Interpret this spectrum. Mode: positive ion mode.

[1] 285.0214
	92.0507 0.08 C6H6N+
	93.0526 0.05
	108.0453 0.12 C6H6NO+
	130.0138 0.06
	156.0120 1.00 C6H6NO2S+
	157.0098 0.05
	285.0211 0.58 C10H10ClN4O2S+ precursor
-> Formula C10H9ClN4O2S, ion [M+H]+. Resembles Sulfachloropyridazine (Nc1ccc(S(=O)(=O)Nc2ccc(Cl)nn2)cc1) but not peak for peak; possibly an isomer. Could also be Sulfaclozine (Nc1ccc(S(=O)(=O)Nc2cncc(Cl)n2)cc1). Belongs to Benzenoids / Benzene and substituted derivatives. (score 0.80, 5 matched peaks). RT 2.5 min.

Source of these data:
Organism or sample type: Homo sapiens
Instrument: impact
Method: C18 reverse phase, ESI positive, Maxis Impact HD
Time: day 12
Material: feces
Extract: ethanol-water (9:1)
Clinical group: healthy
Data set: Malawi Legume Study
